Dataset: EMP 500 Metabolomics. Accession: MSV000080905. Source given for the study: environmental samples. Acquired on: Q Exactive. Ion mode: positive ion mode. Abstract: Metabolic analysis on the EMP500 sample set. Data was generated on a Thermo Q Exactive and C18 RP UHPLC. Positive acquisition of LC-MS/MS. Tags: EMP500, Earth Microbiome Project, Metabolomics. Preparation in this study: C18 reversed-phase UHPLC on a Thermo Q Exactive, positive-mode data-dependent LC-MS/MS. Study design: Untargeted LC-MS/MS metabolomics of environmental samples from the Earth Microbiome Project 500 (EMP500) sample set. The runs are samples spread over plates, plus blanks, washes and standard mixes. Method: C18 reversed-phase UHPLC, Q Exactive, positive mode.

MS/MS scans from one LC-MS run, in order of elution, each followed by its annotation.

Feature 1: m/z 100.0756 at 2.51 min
100.0756[98] [precursor]
83.0492[86] [C5H7O+]
79.0180[4]
72.0810[6] [C4H10N+]
60.0448[5] [C2H6NO+]
59.0608[44]
57.0703[89] [C4H9+]
56.9652[10]
55.0547[100] [C4H7+]
ID: The ion is C5H10NO+. Estimated probability 1.00.

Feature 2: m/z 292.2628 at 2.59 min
292.2627[100] [precursor]
275.2003[18]
203.1798[8] [C15H23+]
147.1166[14] [C11H15+]
133.1012[16] [C10H13+]
121.1011[8] [C9H13+]
119.0852[9] [C9H11+]
109.1010[9] [C8H13+]
107.0855[17] [C8H11+]
105.0700[9] [C8H9+]
95.0855[11] [C7H11+]
81.0700[10] [C6H9+]
72.0810[88] [C4H10N+]
69.0702[10] [C5H9+]
ID: The ion is C19H34NO+. Estimated probability 0.98.

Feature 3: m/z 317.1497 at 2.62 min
299.2000[14]
299.1381[27] [C17H19N2O3+]
289.1539[53] [C16H21N2O3+]
271.1441[44] [C16H19N2O2+]
257.1283[47] [C15H17N2O2+]
255.1481[13] [C16H19N2O+]
229.1341[100] [C14H17N2O+]
152.0711[12] [C8H10NO2+]
145.1012[5] [C11H13+]
131.0856[13] [C10H11+]
109.1012[10] [C8H13+]
105.0697[10] [C8H9+]
95.0854[5] [C7H11+]
67.0544[5] [C5H7+]
ID: C17H21N2O4+; most likely C17H20N2O4 as [M+H]+. No structure assigned. Estimated probability 0.81.
Chance of each structure for C17H20N2O4 [M+H]+: CCC1=C(C)C(=O)NC1=Cc1[nH]c(C=O)c(CCC(=O)O)c1C (in silico), p=0.11; CCC1=C(C)C(=Cc2[nH]c(C=O)c(CCC(=O)O)c2C)NC1=O (in silico), p=0.05; none of these, p=0.84

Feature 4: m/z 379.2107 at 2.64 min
379.2106[43] [precursor]
303.0495[4]
277.1283[4]
259.1167[10] [C12H19O6+]
209.0809[5] [C11H13O4+]
191.0915[12] [C8H15O5+]
173.0813[17] [C8H13O4+]
155.0703[26] [C8H11O3+]
135.0804[5] [C9H11O+]
109.1012[50] [C8H13+]
109.0648[4] [C7H9O+]
105.0548[10] [C4H9O3+]
87.0441[37] [C4H7O2+]
69.0338[100] [C4H5O+]
ID: Ion formula probably C21H31O6+. Estimated probability 0.58.

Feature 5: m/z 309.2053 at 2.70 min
291.1948[51] [C18H27O3+]
273.1847[100] [C18H25O2+]
255.1736[37] [C18H23O+]
175.1118[37] [C12H15O+]
145.1013[47] [C11H13+]
133.1013[44] [C10H13+]
131.0856[63] [C10H11+]
121.1013[48] [C9H13+]
119.0857[54] [C9H11+]
107.0855[49] [C8H11+]
105.0698[38] [C8H9+]
93.0699[43] [C7H9+]
91.0543[44] [C7H7+]
81.0700[47] [C6H9+]
ID: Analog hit: FA 18:2;O3 | [M+H-H2O]+ | delta -2.0157 | -H2. That gives C18H29O4+. Treat the relationship as a lead only.

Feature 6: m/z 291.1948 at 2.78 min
291.1944[91] [precursor]
273.1845[100] [C18H25O2+]
233.1548[32] [C15H21O2+]
175.1126[31] [C12H15O+]
161.0965[27] [C11H13O+]
147.1174[26] [C11H15+]
145.1013[46] [C11H13+]
135.0811[26] [C9H11O+]
131.0859[30] [C10H11+]
119.0853[36] [C9H11+]
109.1015[40] [C8H13+]
105.0699[40] [C8H9+]
95.0854[38] [C7H11+]
81.0704[32] [C6H9+]
ID: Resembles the [M+H]+ spectrum of 8-[3-oxo-2-[(E)-pent-2-enyl]cyclopenten-1-yl]octanoic acid (CCC=CCC1=C(CCCCCCCC(=O)O)CCC1=O, m/z 293.2111); the precursor differs by -H2. Ion C18H27O3+, neutral C18H26O3. Treat the relationship as a lead only.

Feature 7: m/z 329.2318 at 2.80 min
275.2001[100] [C18H27O2+]
235.1693[26] [C15H23O2+]
147.1169[15] [C11H15+]
145.1013[15] [C11H13+]
133.1012[29] [C10H13+]
121.1011[23] [C9H13+]
119.0856[26] [C9H11+]
107.0855[18] [C8H11+]
105.0699[20] [C8H9+]
95.0855[22] [C7H11+]
93.0699[41] [C7H9+]
91.0542[15] [C7H7+]
81.0700[22] [C6H9+]
67.0545[20] [C5H7+]
ID: Ion formula probably C18H33O5+. Estimated probability 0.79.

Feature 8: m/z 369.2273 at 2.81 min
333.2061[82] [C20H29O4+]
315.1951[57] [C20H27O3+]
235.1697[31] [C15H23O2+]
217.1581[27] [C15H21O+]
205.1224[100] [C13H17O2+]
203.1069[48]
187.1116[89] [C13H15O+]
169.1014[27] [C13H13+]
159.1170[56] [C12H15+]
145.1012[41] [C11H13+]
131.0856[29] [C10H11+]
113.0961[33] [C7H13O+]
105.0699[45] [C8H9+]
85.1013[28] [C6H13+]
ID: C20H33O6+; most likely C20H32O6 as [M+H]+. No structure assigned. Estimated probability 0.77.

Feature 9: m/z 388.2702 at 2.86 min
317.2106[27] [C20H29O3+]
299.2006[29] [C20H27O2+]
167.1070[34] [C10H15O2+]
149.0960[85] [C10H13O+]
131.0857[27] [C10H11+]
121.1012[29] [C9H13+]
107.0855[100] [C8H11+]
105.0700[29] [C8H9+]
95.0854[47] [C7H11+]
93.0700[38] [C7H9+]
89.0596[31] [C4H9O2+]
81.0700[83] [C6H9+]
79.0544[24] [C6H7+]
67.0546[31] [C5H7+]
ID: Ion formula probably C20H38NO6+. This ion alone may not settle the call. Estimated probability 0.61.

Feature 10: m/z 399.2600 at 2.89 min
177.0908[36] [C11H13O2+]
145.1012[35] [C11H13+]
143.0855[33] [C11H11+]
131.0856[100] [C10H11+]
119.0855[45] [C9H11+]
117.0699[100] [C9H9+]
107.0855[41] [C8H11+]
99.0804[33] [C6H11O+]
93.0700[50] [C7H9+]
91.0542[63] [C7H7+]
81.0701[44] [C6H9+]
79.0545[38] [C6H7+]
71.0858[62] [C5H11+]
69.0702[39] [C5H9+]
ID: The ion is C19H35N4O5+. This ion alone may not settle the call. Estimated probability 0.97.

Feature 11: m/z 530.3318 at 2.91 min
530.3325[100] [precursor]
512.3203[27] [C27H46NO8+]
434.8495[2]
252.1778[2]
241.2007[2]
236.1493[30] [C10H22NO5+]
162.1121[2] [C7H16NO3+]
149.0962[2] [C10H13O+]
144.1019[7] [C7H14NO2+]
137.0599[12] [C8H9O2+]
100.1122[10] [C6H14N+]
81.0700[2] [C6H9+]
60.0812[2] [C3H10N+]
58.0655[4] [C3H8N+]
ID: Ion formula probably C27H48NO9+. This ion alone may not settle the call. Estimated probability 0.62.

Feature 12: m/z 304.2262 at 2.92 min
304.2266[85] [precursor]
194.1540[4] [C12H20NO+]
159.1169[12] [C12H15+]
129.1104[3]
128.1070[100] [C7H14NO+]
110.0965[5] [C7H12N+]
93.0699[3]
ID: The ion is C19H30NO2+. Estimated probability 0.94.

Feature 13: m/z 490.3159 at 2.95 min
490.3169[73] [precursor]
472.3065[19] [C28H42NO5+]
416.3158[6] [C26H42NO3+]
140.0683[12]
110.0965[100] [C7H12N+]
81.0701[3]
ID: The ion is C28H44NO6+. Estimated probability 1.00.
Chance of each structure for C28H43NO6 [M+H]+: Borrelidin, CC1CC(C)CC(C)C(O)C(C#N)=CC=CCC(C2CCCC2C(=O)O)OC(=O)CC(O)C(C)C1, p=0.14; none of these, p=0.86

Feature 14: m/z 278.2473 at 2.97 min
278.2474[16] [precursor]
261.2397[8]
260.2371[100] [C18H30N+]
149.0234[5]
70.0654[28] [C4H8N+]
ID: C18H32NO+; most likely C18H31NO as [M+H]+. No structure assigned. Estimated probability 0.93.
Chance of each structure for C18H31NO [M+H]+: Lepadin B, CCCCC=CC=CC1CCCC2NC(C)C(O)CC12, p=0.21; CC(C=C1CN2CCCC2C(C)(O)C1)C1CCCCC1, p=0.07; CCC=CC1C=CC2CCCC2C1CCC(O)C(C)N, p=0.07; none of these, p=0.65

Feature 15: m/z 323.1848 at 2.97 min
149.0964[45] [C10H13O+]
131.0857[43] [C10H11+]
123.0803[41] [C8H11O+]
113.0598[67] [C6H9O2+]
109.0649[76] [C7H9O+]
107.0493[40] [C7H7O+]
105.0700[100] [C8H9+]
95.0856[34] [C7H11+]
95.0491[34] [C6H7O+]
93.0699[45] [C7H9+]
81.0701[89] [C6H9+]
79.0542[44] [C6H7+]
69.0702[49] [C5H9+]
67.0545[44] [C5H7+]
ID: The ion is C18H27O5+. Estimated probability 0.93.

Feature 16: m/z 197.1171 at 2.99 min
165.0911[65] [C10H13O2+]
147.0804[18] [C10H11O+]
137.0961[45] [C9H13O+]
123.0804[100] [C8H11O+]
121.0648[57] [C8H9O+]
119.0855[39] [C9H11+]
107.0491[36]
105.0699[16] [C8H9+]
95.0855[23] [C7H11+]
93.0699[13] [C7H9+]
85.0285[33]
81.0700[15] [C6H9+]
81.0337[13] [C5H5O+]
79.0544[21] [C6H7+]
ID: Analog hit: Methyl jasmonate | CCC=CCC1C(=O)CCC1CC(=O)OC | [M+H]+ | delta -28.0313 | -C2H4. Likely C11H16O3, observed as [M+H]+. The link is tentative.

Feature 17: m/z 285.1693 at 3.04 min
267.1584[62] [C15H23O4+]
249.1481[50] [C15H21O3+]
239.1491[15]
221.1551[7]
213.1272[7] [C15H17O+]
203.1427[9] [C14H19O+]
185.1333[6] [C14H17+]
137.0598[100] [C8H9O2+]
133.0862[9] [C6H13O3+]
111.0444[7] [C6H7O2+]
107.0858[9] [C8H11+]
95.0856[8] [C7H11+]
89.0598[19] [C4H9O2+]
81.0701[16] [C6H9+]
ID: C15H25O5+; most likely C15H24O5 as [M+H]+. No structure assigned. Estimated probability 0.95.
Chance of each structure for C15H24O5 [M+H]+: Dayaolingzhilactone A, CC1=C(C)C(O)(CCCCCCCCC(=O)O)OC1=O, p=0.41; 11-(2-hydroxy-5-oxo-2H-furan-3-yl)undecanoic acid, O=C(O)CCCCCCCCCCC1=CC(=O)OC1O, p=0.03; none of these, p=0.56

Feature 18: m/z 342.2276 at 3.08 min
157.1015[29] [C12H13+]
131.0856[30] [C10H11+]
119.0856[38] [C9H11+]
117.0699[29] [C9H9+]
115.0754[75] [C6H11O2+]
109.0649[35] [C7H9O+]
105.0700[36] [C8H9+]
97.0648[100] [C6H9O+]
93.0699[32] [C7H9+]
91.0543[44] [C7H7+]
81.0701[26] [C6H9+]
79.0544[38] [C6H7+]
71.0494[31] [C4H7O+]
69.0702[67] [C5H9+]
ID: C18H32NO5+; most likely C18H28O5 as [M+NH4]+. No structure assigned. Estimated probability 0.99.

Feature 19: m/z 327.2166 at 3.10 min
291.1947[89] [C18H27O3+]
278.0662[36]
273.1844[68] [C18H25O2+]
189.1119[48] [C9H17O4+]
133.0858[30]
125.0960[66] [C8H13O+]
123.0806[100] [C8H11O+]
107.0856[37] [C8H11+]
97.1013[58] [C7H13+]
95.0856[34] [C7H11+]
95.0493[30] [C6H7O+]
93.0700[45] [C7H9+]
89.0597[62]
81.0701[60] [C6H9+]
ID: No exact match. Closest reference: FA 18:2;O3 ([M+H-2H2O]+ 293.2111), shifted by +34.0055 (+H2O2). That gives C18H31O5+. Treat the relationship as a lead only.

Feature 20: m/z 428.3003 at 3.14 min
217.1602[5]
173.1332[5] [C13H17+]
133.1018[5] [C10H13+]
131.0703[100] [C6H11O3+]
129.0548[10] [C6H9O3+]
119.0856[8] [C9H11+]
117.0701[5] [C9H9+]
105.0703[5] [C8H9+]
101.0598[7] [C5H9O2+]
99.0441[85] [C5H7O2+]
95.0860[5] [C7H11+]
93.0701[6] [C7H9+]
81.0701[6] [C6H9+]
71.0495[25] [C4H7O+]
ID: C23H42NO6+; most likely C23H38O6 as [M+NH4]+. No structure assigned. Estimated probability 0.91.

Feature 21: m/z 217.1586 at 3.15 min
217.1590[44] [precursor]
157.1013[71] [C12H13+]
131.0854[42] [C10H11+]
129.0699[82] [C10H9+]
119.0855[49] [C9H11+]
117.0698[61] [C9H9+]
105.0700[62] [C8H9+]
93.0699[73] [C7H9+]
91.0543[97] [C7H7+]
81.0700[69] [C6H9+]
79.0544[100] [C6H7+]
69.0702[47] [C5H9+]
67.0546[79] [C5H7+]
55.0547[39] [C4H7+]
ID: The ion is C15H21O+. Estimated probability 1.00.

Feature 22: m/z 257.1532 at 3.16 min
257.1533[100] [precursor]
239.1435[44] [C17H19O+]
221.1327[41] [C17H17+]
211.1478[23] [C16H19+]
197.1330[31] [C15H17+]
195.1167[21] [C15H15+]
169.1020[21] [C13H13+]
157.1014[26] [C12H13+]
143.0856[27] [C11H11+]
131.0857[31] [C10H11+]
129.0701[55] [C10H9+]
117.0699[27] [C9H9+]
105.0699[20] [C8H9+]
67.0545[22] [C5H7+]
ID: The ion is C17H21O2+. Estimated probability 0.99.

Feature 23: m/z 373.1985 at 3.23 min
373.1987[100] [precursor]
356.1916[9]
355.1884[80] [C20H28NaO4+]
191.0681[6] [C9H12NaO3+]
157.1013[3]
131.0855[4] [C10H11+]
119.0855[4] [C9H11+]
117.0698[5] [C9H9+]
107.0856[3] [C8H11+]
95.0857[4] [C7H11+]
93.0699[4] [C7H9+]
91.0543[4] [C7H7+]
81.0700[3] [C6H9+]
67.0545[3]
ID: C20H30NaO5+; most likely C20H30O5 as [M+Na]+. No structure assigned. Estimated probability 0.97.

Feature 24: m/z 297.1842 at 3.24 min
297.1844[100] [precursor]
279.1742[24] [C20H23O+]
261.1637[17] [C20H21+]
195.1170[22] [C15H15+]
183.1171[29] [C14H15+]
181.1015[26] [C14H13+]
169.1010[29] [C13H13+]
155.0855[22] [C12H11+]
133.0648[61] [C9H9O+]
105.0700[19] [C8H9+]
93.0701[19] [C7H9+]
81.0700[22] [C6H9+]
79.0544[19] [C6H7+]
67.0546[16] [C5H7+]
ID: The ion is C20H25O2+. Estimated probability 1.00.

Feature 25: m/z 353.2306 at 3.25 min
353.2301[100] [precursor]
149.0963[6] [C10H13O+]
145.1012[7] [C11H13+]
133.1012[6] [C10H13+]
131.0855[8] [C10H11+]
119.0857[7] [C9H11+]
117.0698[6] [C9H9+]
105.0698[8] [C8H9+]
93.0698[8] [C7H9+]
91.0544[9] [C7H7+]
81.0699[9] [C6H9+]
79.0544[6] [C6H7+]
71.0857[6] [C5H11+]
67.0546[7] [C5H7+]
ID: C20H33O5+; most likely C20H32O5 as [M+H]+. No structure assigned. Estimated probability 0.72.
Chance of each structure for C20H32O5 [M+H]+: CCCCCC(O)C1CC(C=CC=CCC=CCCCC(=O)O)OO1, p=0.08; 15-keto Prostaglandin E1, CCCCCC(=O)C=CC1C(O)CC(=O)C1CCCCCCC(=O)O, p=0.07; none of these, p=0.85

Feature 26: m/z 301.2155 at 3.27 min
301.2155[100] [precursor]
283.2051[35] [C20H27O+]
239.1796[23] [C18H23+]
187.1119[55] [C13H15O+]
169.1013[34] [C13H13+]
157.1013[19] [C12H13+]
155.0855[21] [C12H11+]
143.0856[22] [C11H11+]
141.1274[45] [C9H17O+]
131.0856[28] [C10H11+]
129.0699[29] [C10H9+]
117.0699[24] [C9H9+]
99.0805[38] [C6H11O+]
71.0858[46] [C5H11+]
ID: The ion is C20H29O2+. Estimated probability 0.99.

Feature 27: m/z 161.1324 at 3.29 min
161.1325[66] [precursor]
133.1012[20] [C10H13+]
120.0887[5]
119.0856[100] [C9H11+]
117.0699[16] [C9H9+]
105.0699[41] [C8H9+]
95.0855[19] [C7H11+]
93.0699[21] [C7H9+]
91.0542[84] [C7H7+]
81.0700[23] [C6H9+]
79.0544[13] [C6H7+]
69.0702[5] [C5H9+]
67.0546[54] [C5H7+]
55.0547[6] [C4H7+]
ID: The ion is C12H17+. Estimated probability 1.00.

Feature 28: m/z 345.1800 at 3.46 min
273.1846[100] [C18H25O2+]
233.1536[50] [C15H21O2+]
171.1168[63] [C13H15+]
159.1170[49] [C12H15+]
149.0962[50] [C10H13O+]
145.1013[71] [C11H13+]
131.0856[90] [C10H11+]
119.0857[74] [C9H11+]
117.0699[55] [C9H9+]
107.0856[57] [C8H11+]
105.0700[44] [C8H9+]
93.0699[55] [C7H9+]
91.0543[43] [C7H7+]
81.0701[41] [C6H9+]
ID: The ion is C19H25N2O4+. This ion alone may not settle the call. Estimated probability 0.93.

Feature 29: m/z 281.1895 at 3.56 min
281.1897[100] [precursor]
263.1796[30] [C20H23+]
237.1638[10] [C18H21+]
225.1284[6] [C16H17O+]
221.1332[10] [C17H17+]
207.1170[11] [C16H15+]
197.1327[10] [C15H17+]
197.0963[8] [C14H13O+]
195.1169[7] [C15H15+]
183.1170[7] [C14H15+]
181.1010[7] [C14H13+]
169.1013[8] [C13H13+]
167.0857[7] [C13H11+]
137.0599[9]
ID: The ion is C20H25O+. Estimated probability 0.99.

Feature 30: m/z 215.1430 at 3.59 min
215.1432[38] [precursor]
197.1324[26] [C15H17+]
171.1168[9] [C13H15+]
169.1012[9] [C13H13+]
155.0856[6] [C12H11+]
141.0698[5] [C11H9+]
132.0888[5]
131.0856[100] [C10H11+]
129.0699[10] [C10H9+]
117.0699[7] [C9H9+]
81.0701[4]
69.0702[3]
ID: The ion is C15H19O+. Estimated probability 1.00.

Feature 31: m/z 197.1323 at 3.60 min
197.1325[100] [precursor]
182.1089[3]
169.1012[32] [C13H13+]
156.0920[3]
155.0855[23] [C12H11+]
143.0857[3] [C11H11+]
141.0700[19] [C11H9+]
131.0858[6] [C10H11+]
129.0699[13] [C10H9+]
117.0698[6] [C9H9+]
91.0544[3] [C7H7+]
81.0700[7] [C6H9+]
79.0544[3] [C6H7+]
67.0546[7] [C5H7+]
ID: The ion is C15H17+. Estimated probability 0.99. Possibly an in-source product of 30.

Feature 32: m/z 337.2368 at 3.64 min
337.2347[18] [precursor]
319.2265[100] [C20H31O3+]
263.2003[64]
163.1118[18] [C11H15O+]
149.0963[26] [C10H13O+]
135.1169[25] [C10H15+]
109.0648[26] [C7H9O+]
107.0857[14] [C8H11+]
95.0854[16] [C7H11+]
93.0698[17] [C7H9+]
81.0700[21] [C6H9+]
69.0703[20] [C5H9+]
67.0546[13] [C5H7+]
57.0340[43]
ID: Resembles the [M+H-2H2O]+ spectrum of FA 18:2;O3 (m/z 293.2111); the precursor differs by +C2H4O. Ion formula C20H33O4+. The link is tentative.

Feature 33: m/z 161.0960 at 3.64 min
161.0962[100] [precursor]
143.0857[16] [C11H11+]
139.0269[9]
133.1013[20] [C10H13+]
128.0621[5]
121.0161[10]
119.0857[28] [C9H11+]
118.0735[7]
117.0699[57] [C9H9+]
105.0699[33] [C8H9+]
91.0543[70] [C7H7+]
81.0701[5] [C6H9+]
79.0544[5] [C6H7+]
67.0547[8] [C5H7+]
ID: The ion is C11H13O+. Estimated probability 1.00.
